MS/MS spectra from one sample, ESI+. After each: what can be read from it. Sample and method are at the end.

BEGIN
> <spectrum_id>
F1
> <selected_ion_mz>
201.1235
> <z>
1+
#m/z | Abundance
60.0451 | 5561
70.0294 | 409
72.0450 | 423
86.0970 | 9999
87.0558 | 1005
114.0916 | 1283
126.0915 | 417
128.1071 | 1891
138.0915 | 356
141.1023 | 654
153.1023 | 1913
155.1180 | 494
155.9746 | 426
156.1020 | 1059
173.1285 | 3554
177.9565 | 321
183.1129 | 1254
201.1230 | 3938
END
Ion C9H17N2O3+, likely [M+H]+ of C9H16N2O3; structure open. Likely class: Carboxylic acids and derivatives. tR 0.6 min.
Possible structures (probability): CC(C)CC1N=C(O)C(CO)N=C1O as [M+H]+: 30%; Cyclo-(Ile-Ser), CCC(C)C1NC(=O)C(CO)NC1=O as [M+H]+: 14%; Serylleucine, CC(C)CC(NC(=O)C(N)CO)C(=O)O as [M+H-H2O]+: 5%; something else: 51%
Peak assignments: m/z 60.0451 C2H6NO+; m/z 70.0294 C3H4NO+; m/z 72.0450 C3H6NO+; m/z 86.0970 C5H12N+; m/z 87.0558 C3H7N2O+; m/z 114.0916 C6H12NO+; m/z 126.0915 C7H12NO+; m/z 128.1071 C7H14NO+; m/z 141.1023 C7H13N2O+; m/z 153.1023 C8H13N2O+; m/z 155.1180 C8H15N2O+; m/z 156.1020 C8H14NO2+; m/z 173.1285 C8H17N2O2+; m/z 183.1129 C9H15N2O2+; m/z 201.1230 precursor

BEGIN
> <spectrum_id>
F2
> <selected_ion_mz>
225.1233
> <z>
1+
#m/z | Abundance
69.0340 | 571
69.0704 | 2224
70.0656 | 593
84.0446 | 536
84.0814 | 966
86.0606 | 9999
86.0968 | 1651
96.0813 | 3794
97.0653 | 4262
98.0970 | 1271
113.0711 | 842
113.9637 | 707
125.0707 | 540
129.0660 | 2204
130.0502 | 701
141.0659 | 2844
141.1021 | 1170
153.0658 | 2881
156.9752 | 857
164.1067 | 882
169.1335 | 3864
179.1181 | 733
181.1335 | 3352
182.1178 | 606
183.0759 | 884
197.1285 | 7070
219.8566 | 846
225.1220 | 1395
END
Composition C11H17N2O3+; not identified further. tR 0.7 min.
Peak assignments: m/z 69.0340 C4H5O+; m/z 69.0704 C5H9+; m/z 70.0656 C4H8N+; m/z 84.0446 C4H6NO+; m/z 84.0814 C5H10N+; m/z 86.0606 C4H8NO+; m/z 86.0968 C5H12N+; m/z 96.0813 C6H10N+; m/z 97.0653 C6H9O+; m/z 98.0970 C6H12N+; m/z 113.0711 C5H9N2O+; m/z 125.0707 C6H9N2O+; m/z 129.0660 C5H9N2O2+; m/z 130.0502 C5H8NO3+; m/z 141.0659 C6H9N2O2+; m/z 141.1021 C7H13N2O+; m/z 153.0658 C7H9N2O2+; m/z 164.1067 C10H14NO+; m/z 169.1335 C9H17N2O+; m/z 179.1181 C10H15N2O+; m/z 181.1335 C10H17N2O+; m/z 182.1178 C10H16NO2+; m/z 183.0759 C8H11N2O3+; m/z 197.1285 C10H17N2O2+; m/z 225.1220 precursor

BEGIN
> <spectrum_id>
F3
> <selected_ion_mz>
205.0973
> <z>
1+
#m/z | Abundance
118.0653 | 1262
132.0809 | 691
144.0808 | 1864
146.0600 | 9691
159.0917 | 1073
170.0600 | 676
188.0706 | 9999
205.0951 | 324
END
Putatively Tryptophan (C11H12N2O2, [M+H]+): NC(Cc1c[nH]c2ccccc12)C(=O)O The spectrum does not separate it from O=C(O)CNCc1c[nH]c2ccccc12. tR 0.9 min.
Peak assignments: m/z 118.0653 C8H8N+; m/z 132.0809 C9H10N+; m/z 144.0808 C10H10N+; m/z 146.0600 C9H8NO+; m/z 159.0917 C10H11N2+; m/z 170.0600 C11H8NO+; m/z 188.0706 C11H10NO2+; m/z 205.0951 precursor

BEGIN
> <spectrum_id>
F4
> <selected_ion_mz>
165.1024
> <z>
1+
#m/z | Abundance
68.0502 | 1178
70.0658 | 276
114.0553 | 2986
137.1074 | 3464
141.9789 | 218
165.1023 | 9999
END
Composition C9H13N2O+; not identified further. tR 0.7 min.
Peak assignments: m/z 68.0502 C4H6N+; m/z 70.0658 C4H8N+; m/z 137.1074 C8H13N2+; m/z 165.1023 precursor

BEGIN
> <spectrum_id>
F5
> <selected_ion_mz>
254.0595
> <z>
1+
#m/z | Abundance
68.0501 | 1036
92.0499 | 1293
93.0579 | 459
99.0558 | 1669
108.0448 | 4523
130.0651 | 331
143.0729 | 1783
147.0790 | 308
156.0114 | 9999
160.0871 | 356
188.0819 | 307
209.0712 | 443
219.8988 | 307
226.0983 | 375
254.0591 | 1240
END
Ion C10H12N3O3S+, likely [M+H]+ of C10H11N3O3S; structure open. Likely class: Benzene and substituted derivatives. tR 0.9 min.
Peak assignments: m/z 68.0501 C4H6N+; m/z 92.0499 C6H6N+; m/z 99.0558 C4H7N2O+; m/z 108.0448 C6H6NO+; m/z 156.0114 C6H6NO2S+; m/z 254.0591 precursor

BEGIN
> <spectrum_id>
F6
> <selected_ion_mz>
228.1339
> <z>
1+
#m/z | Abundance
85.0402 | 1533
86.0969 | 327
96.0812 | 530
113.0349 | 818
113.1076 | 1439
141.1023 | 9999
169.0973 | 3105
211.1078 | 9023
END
Ion C10H18N3O3+, likely [M+H]+ of C10H17N3O3; structure open. tR 0.8 min.
Possible structures for C10H17N3O3 [M+H]+ (probability): Cordycedipeptide A, CCC(C)C1NC(=O)C(CC(N)=O)NC1=O: 39%; CC(C)CC1NC(=O)C(CC(N)=O)NC1=O: 20%; something else: 41%
Peak assignments: m/z 85.0402 C3H5N2O+; m/z 96.0812 C6H10N+; m/z 113.0349 C4H5N2O2+; m/z 113.1076 C6H13N2+; m/z 141.1023 C7H13N2O+; m/z 169.0973 C8H13N2O2+; m/z 211.1078 C10H15N2O3+

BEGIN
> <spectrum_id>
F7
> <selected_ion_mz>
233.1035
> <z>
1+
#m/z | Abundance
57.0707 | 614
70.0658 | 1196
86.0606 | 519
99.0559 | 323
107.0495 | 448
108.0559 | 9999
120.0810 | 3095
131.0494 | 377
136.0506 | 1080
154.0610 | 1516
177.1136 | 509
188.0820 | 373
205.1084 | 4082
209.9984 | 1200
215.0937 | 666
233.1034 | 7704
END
Ion C11H13N4O2+, likely [M+H]+ of C11H12N4O2; structure open. Likely class: Carboxylic acids and derivatives. tR 0.7 min.
Possible structures for C11H12N4O2 [M+H]+ (probability): O=C1C(=Cc2cnc[nH]2)N=C(O)C2CCCN12 (in silico): 21%; something else: 79%
Peak assignments: m/z 57.0707 C4H9+; m/z 70.0658 C4H8N+; m/z 86.0606 C4H8NO+; m/z 107.0495 C7H7O+; m/z 108.0559 C5H6N3+; m/z 120.0810 C8H10N+; m/z 136.0506 C6H6N3O+; m/z 154.0610 C6H8N3O2+; m/z 205.1084 C10H13N4O+; m/z 215.0937 C11H11N4O+; m/z 233.1034 precursor

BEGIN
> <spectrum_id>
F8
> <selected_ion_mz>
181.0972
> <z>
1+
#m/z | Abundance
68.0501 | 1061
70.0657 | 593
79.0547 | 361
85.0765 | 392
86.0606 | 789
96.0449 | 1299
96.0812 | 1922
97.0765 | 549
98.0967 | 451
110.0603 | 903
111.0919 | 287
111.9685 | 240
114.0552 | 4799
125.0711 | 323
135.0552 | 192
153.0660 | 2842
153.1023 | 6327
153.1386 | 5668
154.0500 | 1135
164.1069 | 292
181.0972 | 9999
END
Composition C9H13N2O2+; not identified further. tR 0.6 min.
Peak assignments: m/z 68.0501 C4H6N+; m/z 70.0657 C4H8N+; m/z 79.0547 C6H7+; m/z 85.0765 C4H9N2+; m/z 86.0606 C4H8NO+; m/z 96.0449 C5H6NO+; m/z 96.0812 C6H10N+; m/z 97.0765 C5H9N2+; m/z 98.0967 C6H12N+; m/z 110.0603 C6H8NO+; m/z 111.0919 C6H11N2+; m/z 114.0552 C5H8NO2+; m/z 125.0711 C6H9N2O+; m/z 153.0660 C7H9N2O2+; m/z 153.1023 C8H13N2O+; m/z 181.0972 precursor

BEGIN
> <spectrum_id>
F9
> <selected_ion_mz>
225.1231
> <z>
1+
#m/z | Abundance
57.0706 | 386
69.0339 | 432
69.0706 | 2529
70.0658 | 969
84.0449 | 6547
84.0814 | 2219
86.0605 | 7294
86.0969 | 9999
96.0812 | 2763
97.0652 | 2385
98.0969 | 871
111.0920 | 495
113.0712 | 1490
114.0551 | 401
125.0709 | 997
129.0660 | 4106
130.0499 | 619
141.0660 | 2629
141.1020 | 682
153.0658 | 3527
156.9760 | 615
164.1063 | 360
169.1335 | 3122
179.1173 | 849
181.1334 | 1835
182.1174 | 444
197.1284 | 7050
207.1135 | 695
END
Composition C11H17N2O3+; not identified further. tR 0.8 min.
Peak assignments: m/z 69.0339 C4H5O+; m/z 69.0706 C5H9+; m/z 70.0658 C4H8N+; m/z 84.0449 C4H6NO+; m/z 84.0814 C5H10N+; m/z 86.0605 C4H8NO+; m/z 86.0969 C5H12N+; m/z 96.0812 C6H10N+; m/z 97.0652 C6H9O+; m/z 98.0969 C6H12N+; m/z 111.0920 C6H11N2+; m/z 113.0712 C5H9N2O+; m/z 114.0551 C5H8NO2+; m/z 125.0709 C6H9N2O+; m/z 129.0660 C5H9N2O2+; m/z 130.0499 C5H8NO3+; m/z 141.0660 C6H9N2O2+; m/z 141.1020 C7H13N2O+; m/z 153.0658 C7H9N2O2+; m/z 169.1335 C9H17N2O+; m/z 179.1173 C10H15N2O+; m/z 181.1334 C10H17N2O+; m/z 182.1174 C10H16NO2+; m/z 197.1284 C10H17N2O2+; m/z 207.1135 C11H15N2O2+

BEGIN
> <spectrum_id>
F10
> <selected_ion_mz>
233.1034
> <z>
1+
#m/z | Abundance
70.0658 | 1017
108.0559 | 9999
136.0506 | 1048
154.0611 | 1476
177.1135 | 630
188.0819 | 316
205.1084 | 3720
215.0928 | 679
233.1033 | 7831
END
Ion C11H13N4O2+, likely [M+H]+ of C11H12N4O2; structure open. Likely class: Carboxylic acids and derivatives. tR 0.6 min.
Possible structures for C11H12N4O2 [M+H]+ (probability): O=C1C(=Cc2cnc[nH]2)N=C(O)C2CCCN12 (in silico): 21%; something else: 79%
Peak assignments: m/z 70.0658 C4H8N+; m/z 108.0559 C5H6N3+; m/z 136.0506 C6H6N3O+; m/z 154.0611 C6H8N3O2+; m/z 205.1084 C10H13N4O+; m/z 215.0928 C11H11N4O+; m/z 233.1033 precursor

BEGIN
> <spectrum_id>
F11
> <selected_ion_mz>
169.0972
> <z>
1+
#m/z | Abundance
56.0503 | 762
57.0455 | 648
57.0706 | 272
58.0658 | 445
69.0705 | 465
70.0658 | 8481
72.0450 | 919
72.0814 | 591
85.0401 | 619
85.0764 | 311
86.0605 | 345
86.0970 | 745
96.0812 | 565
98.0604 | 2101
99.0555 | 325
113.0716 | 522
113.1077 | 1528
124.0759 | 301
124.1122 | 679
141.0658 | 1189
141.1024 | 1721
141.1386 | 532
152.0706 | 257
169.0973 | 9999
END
Composition C8H13N2O2+; not identified further. Possibly formed in the source. tR 0.7 min.
Peak assignments: m/z 56.0503 C3H6N+; m/z 57.0455 C2H5N2+; m/z 58.0658 C3H8N+; m/z 69.0705 C5H9+; m/z 70.0658 C4H8N+; m/z 72.0450 C3H6NO+; m/z 72.0814 C4H10N+; m/z 85.0401 C3H5N2O+; m/z 86.0605 C4H8NO+; m/z 86.0970 C5H12N+; m/z 96.0812 C6H10N+; m/z 98.0604 C5H8NO+; m/z 113.0716 C5H9N2O+; m/z 113.1077 C6H13N2+; m/z 141.0658 C6H9N2O2+; m/z 141.1024 C7H13N2O+; m/z 169.0973 precursor

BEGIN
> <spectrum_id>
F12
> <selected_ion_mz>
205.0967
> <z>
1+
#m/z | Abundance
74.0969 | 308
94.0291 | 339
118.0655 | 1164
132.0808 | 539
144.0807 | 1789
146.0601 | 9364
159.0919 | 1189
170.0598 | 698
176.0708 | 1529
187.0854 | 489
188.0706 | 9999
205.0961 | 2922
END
[M+H]+, C11H12N2O2, NC(Cc1c[nH]c2ccccc12)C(=O)O, Tryptophan [level 2] Ambiguous: O=C(O)CNCc1c[nH]c2ccccc12 fits too. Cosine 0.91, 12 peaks. tR 0.8 min.
Peak assignments: m/z 118.0655 C8H8N+; m/z 132.0808 C9H10N+; m/z 144.0807 C10H10N+; m/z 146.0601 C9H8NO+; m/z 159.0919 C10H11N2+; m/z 170.0598 C11H8NO+; m/z 188.0706 C11H10NO2+; m/z 205.0961 precursor

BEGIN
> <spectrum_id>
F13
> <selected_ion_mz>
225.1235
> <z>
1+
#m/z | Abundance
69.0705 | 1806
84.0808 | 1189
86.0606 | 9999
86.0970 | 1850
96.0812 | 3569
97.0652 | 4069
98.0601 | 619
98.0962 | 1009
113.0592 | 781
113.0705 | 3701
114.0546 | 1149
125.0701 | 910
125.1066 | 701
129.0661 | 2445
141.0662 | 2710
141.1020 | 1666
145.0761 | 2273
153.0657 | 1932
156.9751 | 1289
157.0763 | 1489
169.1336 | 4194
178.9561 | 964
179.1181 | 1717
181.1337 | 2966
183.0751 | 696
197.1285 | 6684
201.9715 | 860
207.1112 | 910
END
Composition C11H17N2O3+; not identified further. tR 0.6 min.
Peak assignments: m/z 69.0705 C5H9+; m/z 84.0808 C5H10N+; m/z 86.0606 C4H8NO+; m/z 86.0970 C5H12N+; m/z 96.0812 C6H10N+; m/z 97.0652 C6H9O+; m/z 98.0601 C5H8NO+; m/z 98.0962 C6H12N+; m/z 113.0592 C6H9O2+; m/z 113.0705 C5H9N2O+; m/z 114.0546 C5H8NO2+; m/z 125.1066 C7H13N2+; m/z 129.0661 C5H9N2O2+; m/z 141.0662 C6H9N2O2+; m/z 141.1020 C7H13N2O+; m/z 145.0761 C9H9N2+; m/z 153.0657 C7H9N2O2+; m/z 157.0763 C10H9N2+; m/z 169.1336 C9H17N2O+; m/z 179.1181 C10H15N2O+; m/z 181.1337 C10H17N2O+; m/z 197.1285 C10H17N2O2+

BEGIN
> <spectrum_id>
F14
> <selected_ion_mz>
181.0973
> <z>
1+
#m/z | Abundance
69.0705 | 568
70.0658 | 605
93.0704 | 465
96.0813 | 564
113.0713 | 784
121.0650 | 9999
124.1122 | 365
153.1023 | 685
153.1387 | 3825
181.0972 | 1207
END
Composition C9H13N2O2+; not identified further. tR 1.0 min.
Peak assignments: m/z 69.0705 C5H9+; m/z 70.0658 C4H8N+; m/z 93.0704 C7H9+; m/z 96.0813 C6H10N+; m/z 113.0713 C5H9N2O+; m/z 121.0650 C8H9O+; m/z 153.1023 C8H13N2O+; m/z 181.0972 precursor

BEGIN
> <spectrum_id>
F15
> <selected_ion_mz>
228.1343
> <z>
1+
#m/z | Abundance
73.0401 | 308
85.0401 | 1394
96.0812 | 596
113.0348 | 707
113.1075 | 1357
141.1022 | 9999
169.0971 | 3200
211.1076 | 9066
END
Ion C10H18N3O3+, likely [M+H]+ of C10H17N3O3; structure open. tR 0.7 min.
Possible structures for C10H17N3O3 [M+H]+ (probability): Cordycedipeptide A, CCC(C)C1NC(=O)C(CC(N)=O)NC1=O: 39%; CC(C)CC1NC(=O)C(CC(N)=O)NC1=O: 20%; something else: 41%
Peak assignments: m/z 85.0401 C3H5N2O+; m/z 96.0812 C6H10N+; m/z 113.0348 C4H5N2O2+; m/z 113.1075 C6H13N2+; m/z 141.1022 C7H13N2O+; m/z 169.0971 C8H13N2O2+; m/z 211.1076 C10H15N2O3+

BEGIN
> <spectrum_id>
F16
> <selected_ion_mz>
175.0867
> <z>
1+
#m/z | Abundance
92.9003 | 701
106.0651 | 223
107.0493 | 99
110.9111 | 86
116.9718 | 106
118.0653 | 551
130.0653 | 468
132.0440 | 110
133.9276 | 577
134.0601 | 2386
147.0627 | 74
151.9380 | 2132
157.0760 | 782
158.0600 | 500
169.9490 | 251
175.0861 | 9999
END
Composition C10H11N2O+; not identified further. tR 0.7 min.
Peak assignments: m/z 106.0651 C7H8N+; m/z 107.0493 C7H7O+; m/z 118.0653 C8H8N+; m/z 130.0653 C9H8N+; m/z 132.0440 C8H6NO+; m/z 134.0601 C8H8NO+; m/z 157.0760 C10H9N2+; m/z 158.0600 C10H8NO+; m/z 175.0861 precursor

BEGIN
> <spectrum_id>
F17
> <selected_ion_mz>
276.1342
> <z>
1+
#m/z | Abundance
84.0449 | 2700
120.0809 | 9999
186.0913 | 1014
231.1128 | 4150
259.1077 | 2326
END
Composition C14H18N3O3+; not identified further. Likely class: Carboxylic acids and derivatives. tR 0.9 min.
Possible structures for C14H17N3O3 [M+H]+ (probability): Cyclo(S-Phe-S-Gln), NC(=O)CCC1NC(=O)C(Cc2ccccc2)NC1=O: 30%; something else: 70%
Peak assignments: m/z 84.0449 C4H6NO+; m/z 120.0809 C8H10N+; m/z 186.0913 C12H12NO+; m/z 231.1128 C13H15N2O2+; m/z 259.1077 C14H15N2O3+

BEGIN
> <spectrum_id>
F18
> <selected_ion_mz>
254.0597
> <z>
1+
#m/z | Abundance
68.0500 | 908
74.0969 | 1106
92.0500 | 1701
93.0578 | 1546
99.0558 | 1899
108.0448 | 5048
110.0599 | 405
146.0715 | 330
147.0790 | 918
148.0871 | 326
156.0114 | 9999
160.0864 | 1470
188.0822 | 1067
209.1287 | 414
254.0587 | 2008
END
Ion C10H12N3O3S+, likely [M+H]+ of C10H11N3O3S; structure open. tR 0.6 min.
Peak assignments: m/z 68.0500 C4H6N+; m/z 92.0500 C6H6N+; m/z 93.0578 C6H7N+•; m/z 99.0558 C4H7N2O+; m/z 108.0448 C6H6NO+; m/z 110.0599 C6H8NO+; m/z 156.0114 C6H6NO2S+; m/z 160.0864 C9H10N3+; m/z 188.0822 C10H10N3O+; m/z 254.0587 precursor

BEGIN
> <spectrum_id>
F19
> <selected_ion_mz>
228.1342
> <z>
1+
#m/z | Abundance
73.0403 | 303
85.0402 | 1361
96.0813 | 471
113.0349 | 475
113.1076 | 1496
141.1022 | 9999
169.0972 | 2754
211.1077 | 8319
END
Ion C10H18N3O3+, likely [M+H]+ of C10H17N3O3; structure open. Likely class: Carboxylic acids and derivatives. tR 0.6 min.
Possible structures for C10H17N3O3 [M+H]+ (probability): Cordycedipeptide A, CCC(C)C1NC(=O)C(CC(N)=O)NC1=O: 39%; CC(C)CC1NC(=O)C(CC(N)=O)NC1=O: 20%; something else: 41%
Peak assignments: m/z 85.0402 C3H5N2O+; m/z 96.0813 C6H10N+; m/z 113.0349 C4H5N2O2+; m/z 113.1076 C6H13N2+; m/z 141.1022 C7H13N2O+; m/z 169.0972 C8H13N2O2+; m/z 211.1077 C10H15N2O3+

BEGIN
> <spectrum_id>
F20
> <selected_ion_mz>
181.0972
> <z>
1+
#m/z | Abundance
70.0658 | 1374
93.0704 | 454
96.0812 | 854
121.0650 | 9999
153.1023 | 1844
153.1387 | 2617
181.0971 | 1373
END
Composition C9H13N2O2+; not identified further. tR 0.9 min.
Peak assignments: m/z 70.0658 C4H8N+; m/z 93.0704 C7H9+; m/z 96.0812 C6H10N+; m/z 121.0650 C8H9O+; m/z 153.1023 C8H13N2O+; m/z 181.0971 precursor

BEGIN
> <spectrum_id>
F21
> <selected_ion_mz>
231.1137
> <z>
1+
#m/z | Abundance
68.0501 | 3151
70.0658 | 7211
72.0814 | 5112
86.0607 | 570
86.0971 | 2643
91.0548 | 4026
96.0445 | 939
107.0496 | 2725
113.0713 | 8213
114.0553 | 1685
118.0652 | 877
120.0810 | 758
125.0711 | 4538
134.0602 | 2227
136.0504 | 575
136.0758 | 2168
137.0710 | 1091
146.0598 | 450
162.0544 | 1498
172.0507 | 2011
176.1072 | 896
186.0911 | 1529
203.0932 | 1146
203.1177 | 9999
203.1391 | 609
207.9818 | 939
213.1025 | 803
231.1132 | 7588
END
Composition C13H15N2O2+; not identified further. Possibly formed in the source. tR 0.8 min.
Peak assignments: m/z 68.0501 C4H6N+; m/z 70.0658 C4H8N+; m/z 72.0814 C4H10N+; m/z 86.0607 C4H8NO+; m/z 91.0548 C7H7+; m/z 96.0445 C5H6NO+; m/z 107.0496 C7H7O+; m/z 113.0713 C5H9N2O+; m/z 114.0553 C5H8NO2+; m/z 118.0652 C8H8N+; m/z 120.0810 C8H10N+; m/z 125.0711 C6H9N2O+; m/z 134.0602 C8H8NO+; m/z 136.0758 C8H10NO+; m/z 137.0710 C7H9N2O+; m/z 146.0598 C9H8NO+; m/z 162.0544 C9H8NO2+; m/z 176.1072 C11H14NO+; m/z 186.0911 C12H12NO+; m/z 203.1177 C12H15N2O+; m/z 213.1025 C13H13N2O+; m/z 231.1132 precursor

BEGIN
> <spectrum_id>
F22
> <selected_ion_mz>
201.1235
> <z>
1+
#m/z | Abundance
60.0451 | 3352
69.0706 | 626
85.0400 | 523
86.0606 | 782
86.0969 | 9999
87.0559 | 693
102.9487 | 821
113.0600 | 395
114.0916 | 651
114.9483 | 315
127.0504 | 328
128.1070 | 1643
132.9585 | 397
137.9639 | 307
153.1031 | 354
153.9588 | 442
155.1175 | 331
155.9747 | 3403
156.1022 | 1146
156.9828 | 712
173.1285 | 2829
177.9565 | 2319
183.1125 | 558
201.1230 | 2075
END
Composition C9H17N2O3+; not identified further. tR 0.7 min.
Possible structures for C9H16N2O3 [M+H]+ (probability): Cyclo-(Ile-Ser), CCC(C)C1NC(=O)C(CO)NC1=O: 16%; CC(C)CC1N=C(O)C(CO)N=C1O: 13%; something else: 71%
Peak assignments: m/z 60.0451 C2H6NO+; m/z 69.0706 C5H9+; m/z 85.0400 C3H5N2O+; m/z 86.0606 C4H8NO+; m/z 86.0969 C5H12N+; m/z 87.0559 C3H7N2O+; m/z 114.0916 C6H12NO+; m/z 128.1070 C7H14NO+; m/z 156.1022 C8H14NO2+; m/z 173.1285 C8H17N2O2+; m/z 183.1125 C9H15N2O2+; m/z 201.1230 precursor

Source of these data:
Species: Bacillus subtilis
This injection: treatment: sulfamethoxazole
Study: ChemProp2-Xenobiotic Metabolism
